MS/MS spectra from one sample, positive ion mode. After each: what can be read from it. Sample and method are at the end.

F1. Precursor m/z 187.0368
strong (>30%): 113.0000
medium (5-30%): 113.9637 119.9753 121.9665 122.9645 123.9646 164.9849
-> Composition C4H12O6P+; not identified further. This ion alone may not settle the call. Confidence 0.95. Eluted at 7.2 min.
Assigned peaks: 113.0000 = CH6O4P+

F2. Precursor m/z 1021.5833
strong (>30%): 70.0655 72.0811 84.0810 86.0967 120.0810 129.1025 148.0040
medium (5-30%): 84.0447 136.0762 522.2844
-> Composition C52H90N2NaO12S2+; not identified further. Likely class: Steroids and steroid derivatives. Confidence 0.94. Eluted at 4.8 min.
Ranked candidates for C26H45NO6S [2M+Na]+: Taurodeoxycholic acid, CC(CCC(=O)NCCS(=O)(=O)O)C1CCC2C3CCC4CC(O)CCC4(C)C3CC(O)C12C (0.30) | Taurochenodeoxycholic acid, CC(CCC(=O)NCCS(=O)(=O)O)C1CCC2C3C(O)CC4CC(O)CCC4(C)C3CCC12C (0.05) | CC(CCC(=O)NCCS(=O)(=O)O)C1CCC2C1C(C)CC1C2C(O)CC2CC(O)CCC21C (0.04) | not listed (0.61)
Assigned peaks: 136.0762 = C8H10NO+ | 120.0810 = C8H10N+ | 86.0967 = C5H12N+ | 84.0810 = C5H10N+ | 84.0447 = C4H6NO+ | 72.0811 = C4H10N+ | 70.0655 = C4H8N+

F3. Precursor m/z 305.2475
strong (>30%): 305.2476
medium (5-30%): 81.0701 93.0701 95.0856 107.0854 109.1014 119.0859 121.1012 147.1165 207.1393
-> Composition C20H33O2+; not identified further. Confidence 0.99. Eluted at 8.0 min.
Assigned peaks: 305.2476 = C20H33O2+ precursor | 147.1165 = C11H15+ | 121.1012 = C9H13+ | 119.0859 = C9H11+ | 109.1014 = C8H13+ | 107.0854 = C8H11+ | 95.0856 = C7H11+ | 93.0701 = C7H9+ | 81.0701 = C6H9+

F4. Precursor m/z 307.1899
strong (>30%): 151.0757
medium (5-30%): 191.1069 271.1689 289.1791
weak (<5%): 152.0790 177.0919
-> Composition C18H27O4+; not identified further. Confidence 1.00. Eluted at 4.3 min.
Assigned peaks: 289.1791 = C18H25O3+ | 271.1689 = C18H23O2+ | 191.1069 = C12H15O2+ | 177.0919 = C11H13O2+ | 151.0757 = C9H11O2+

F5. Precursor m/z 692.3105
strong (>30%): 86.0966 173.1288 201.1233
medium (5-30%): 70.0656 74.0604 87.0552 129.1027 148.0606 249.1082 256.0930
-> Composition C27H46N7O14+; not identified further. Likely class: Polypeptides. Confidence 0.96. Eluted at 1.0 min.
Assigned peaks: 256.0930 = C10H14N3O5+ | 249.1082 = C9H17N2O6+ | 201.1233 = C9H17N2O3+ | 173.1288 = C8H17N2O2+ | 148.0606 = C5H10NO4+ | 87.0552 = C3H7N2O+ | 86.0966 = C5H12N+ | 74.0604 = C3H8NO+ | 70.0656 = C4H8N+

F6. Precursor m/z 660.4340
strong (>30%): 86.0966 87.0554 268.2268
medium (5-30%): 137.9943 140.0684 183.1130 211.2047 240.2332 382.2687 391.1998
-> Likely formula C35H57N5O7 ([M+H]+, ion C35H58N5O7+). Confidence 0.98. Eluted at 6.8 min.
Ranked candidates for C35H57N5O7 [M+H]+: CCCCCCCCCCCCCC(=O)NCC(=O)NC(CC(N)=O)C(=O)NC(C(=O)NC(Cc1ccccc1)C(=O)O)C(C)CC (in silico) (0.17) | not listed (0.83)
Assigned peaks: 268.2268 = C16H30NO2+ | 240.2332 = C15H30NO+ | 183.1130 = C9H15N2O2+ | 137.9943 = C4N3O3+ | 87.0554 = C3H7N2O+ | 86.0966 = C5H12N+

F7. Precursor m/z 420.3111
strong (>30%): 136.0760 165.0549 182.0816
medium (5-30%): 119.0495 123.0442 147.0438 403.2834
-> Composition C25H42NO4+; not identified further. Likely class: Carboxylic acids and derivatives. Confidence 1.00. Eluted at 7.4 min.
Assigned peaks: 403.2834 = C25H39O4+ | 182.0816 = C9H12NO3+ | 165.0549 = C9H9O3+ | 147.0438 = C9H7O2+ | 136.0760 = C8H10NO+ | 123.0442 = C7H7O2+ | 119.0495 = C8H7O+

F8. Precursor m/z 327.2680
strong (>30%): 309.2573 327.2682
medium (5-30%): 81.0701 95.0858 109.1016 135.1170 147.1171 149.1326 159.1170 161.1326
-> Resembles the [M+H-2H2O]+ spectrum of Lithocholic acid (CC(CCC(=O)O)C1CCC2C3CCC4CC(O)CCC4(C)C3CCC12C, m/z 341.2839); the precursor differs by -CH2. That gives C23H35O+. The formula is firmer than the structure. Eluted at 4.7 min.
Assigned peaks: 327.2682 = C23H35O+ precursor | 309.2573 = C23H33+ | 161.1326 = C12H17+ | 159.1170 = C12H15+ | 149.1326 = C11H17+ | 147.1171 = C11H15+ | 135.1170 = C10H15+ | 109.1016 = C8H13+ | 95.0858 = C7H11+ | 81.0701 = C6H9+

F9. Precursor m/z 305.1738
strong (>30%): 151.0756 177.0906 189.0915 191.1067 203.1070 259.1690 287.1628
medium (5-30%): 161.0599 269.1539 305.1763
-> Composition C18H25O4+; not identified further. Confidence 1.00. Eluted at 3.9 min.
Assigned peaks: 305.1763 = C18H25O4+ precursor | 269.1539 = C18H21O2+ | 259.1690 = C17H23O2+ | 203.1070 = C13H15O2+ | 191.1067 = C12H15O2+ | 189.0915 = C12H13O2+ | 177.0906 = C11H13O2+ | 161.0599 = C10H9O2+ | 151.0756 = C9H11O2+

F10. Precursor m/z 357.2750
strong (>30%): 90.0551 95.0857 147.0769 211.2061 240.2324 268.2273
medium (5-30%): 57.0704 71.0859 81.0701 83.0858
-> Likely formula C19H36N2O4 ([M+H]+, ion C19H37N2O4+). Likely class: Carboxylic acids and derivatives. Confidence 0.99. Eluted at 6.3 min.
Ranked candidates for C19H36N2O4 [M+H]+: CCCCCCCCCCCCCC(=O)NCC(=O)NC(C)C(=O)O (in silico) (0.13) | CCCCCCCCCCCCCC(=O)NC(C)C(=O)NCC(=O)O (in silico) (0.09) | not listed (0.78)
Assigned peaks: 268.2273 = C16H30NO2+ | 240.2324 = C15H30NO+ | 211.2061 = C14H27O+ | 147.0769 = C5H11N2O3+ | 95.0857 = C7H11+ | 90.0551 = C3H8NO2+ | 83.0858 = C6H11+ | 81.0701 = C6H9+ | 71.0859 = C5H11+ | 57.0704 = C4H9+

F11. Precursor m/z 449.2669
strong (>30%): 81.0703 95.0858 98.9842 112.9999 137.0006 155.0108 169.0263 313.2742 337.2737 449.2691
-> Composition C27H38NaO4+; not identified further. This ion alone may not settle the call. Confidence 0.95. Eluted at 7.1 min.
Assigned peaks: 449.2691 = C27H38NaO4+ precursor | 169.0263 = C9H6NaO2+ | 95.0858 = C7H11+ | 81.0703 = C6H9+

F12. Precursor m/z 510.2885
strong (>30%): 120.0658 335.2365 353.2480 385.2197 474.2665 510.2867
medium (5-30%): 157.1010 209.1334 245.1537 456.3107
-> The ion is best explained as C27H44NO6S+. Eluted at 4.5 min.
Assigned peaks: 510.2867 = C27H44NO6S+ precursor | 474.2665 = C27H40NO4S+ | 385.2197 = C24H33O2S+ | 353.2480 = C24H33O2+ | 335.2365 = C24H31O+ | 245.1537 = C16H21O2+ | 209.1334 = C16H17+ | 157.1010 = C12H13+ | 120.0658 = C4H10NO3+

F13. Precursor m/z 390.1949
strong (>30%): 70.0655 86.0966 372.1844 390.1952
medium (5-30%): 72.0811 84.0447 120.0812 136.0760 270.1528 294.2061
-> Best ion formula, uncertain: C18H32NO6S+. Confidence 0.66. Eluted at 3.5 min.
Assigned peaks: 390.1952 = C18H32NO6S+ precursor | 372.1844 = C18H30NO5S+ | 294.2061 = C17H28NO3+ | 270.1528 = C14H24NO2S+ | 136.0760 = C8H10NO+ | 120.0812 = C8H10N+ | 86.0966 = C5H12N+ | 84.0447 = C4H6NO+ | 72.0811 = C4H10N+ | 70.0655 = C4H8N+

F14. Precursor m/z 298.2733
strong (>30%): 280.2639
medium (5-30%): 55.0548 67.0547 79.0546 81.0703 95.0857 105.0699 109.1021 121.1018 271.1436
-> Composition C18H36NO2+; not identified further. Confidence 0.94. Eluted at 5.4 min.
Ranked candidates for C18H35NO2 [M+H]+: Lepadin D, CCCC(O)CCCCC1CCCC2NC(C)C(O)CC12 (0.11) | 18-aminooctadec-9-enoic acid, NCCCCCCCCC=CCCCCCCCC(=O)O (0.06) | Cassine, CC(=O)CCCCCCCCCCC1CCC(O)C(C)N1 (0.04) | not listed (0.79)
Assigned peaks: 280.2639 = C18H34NO+ | 121.1018 = C9H13+ | 109.1021 = C8H13+ | 105.0699 = C8H9+ | 95.0857 = C7H11+ | 81.0703 = C6H9+ | 79.0546 = C6H7+ | 67.0547 = C5H7+ | 55.0548 = C4H7+

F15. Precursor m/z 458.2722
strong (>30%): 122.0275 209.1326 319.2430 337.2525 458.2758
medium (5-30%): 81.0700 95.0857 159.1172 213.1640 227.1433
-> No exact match. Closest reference: Cys-CA, CC(CCC(=O)NC(CS)C(=O)O)C1CCC2C3C(O)CC4CC(O)CCC4(C)C3CC(O)C12C ([M+H-2H2O]+ 476.2829), shifted by -18.0106 (-H2O). Ion formula C27H40NO3S+. The formula is firmer than the structure. Eluted at 4.8 min.
Assigned peaks: 458.2758 = C27H40NO3S+ precursor | 337.2525 = C24H33O+ | 319.2430 = C24H31+ | 227.1433 = C16H19O+ | 213.1640 = C16H21+ | 209.1326 = C16H17+ | 159.1172 = C12H15+ | 122.0275 = C3H8NO2S+

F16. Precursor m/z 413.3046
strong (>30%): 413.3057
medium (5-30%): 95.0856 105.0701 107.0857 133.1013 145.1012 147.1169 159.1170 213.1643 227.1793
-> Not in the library, but it fragments like Dehydroeburicoic acid (C=C(CCC(C(=O)O)C1CCC2(C)C3=CCC4C(C)(CCC(O)C4(C)C)C3=CCC12C)C(C)C) offset by -56.0626 = -C4H8. Ion C27H41O3+, neutral C27H40O3. The link is tentative. Eluted at 5.0 min.
Assigned peaks: 413.3057 = C27H41O3+ precursor | 227.1793 = C17H23+ | 213.1643 = C16H21+ | 159.1170 = C12H15+ | 147.1169 = C11H15+ | 145.1012 = C11H13+ | 133.1013 = C10H13+ | 107.0857 = C8H11+ | 105.0701 = C8H9+ | 95.0856 = C7H11+

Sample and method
Organism or sample type: Mus musculus
Acquired on: Q Exactive
Sample: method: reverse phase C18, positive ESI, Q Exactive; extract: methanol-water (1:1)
Dataset: ABX 3D Mouse Plates 1-16
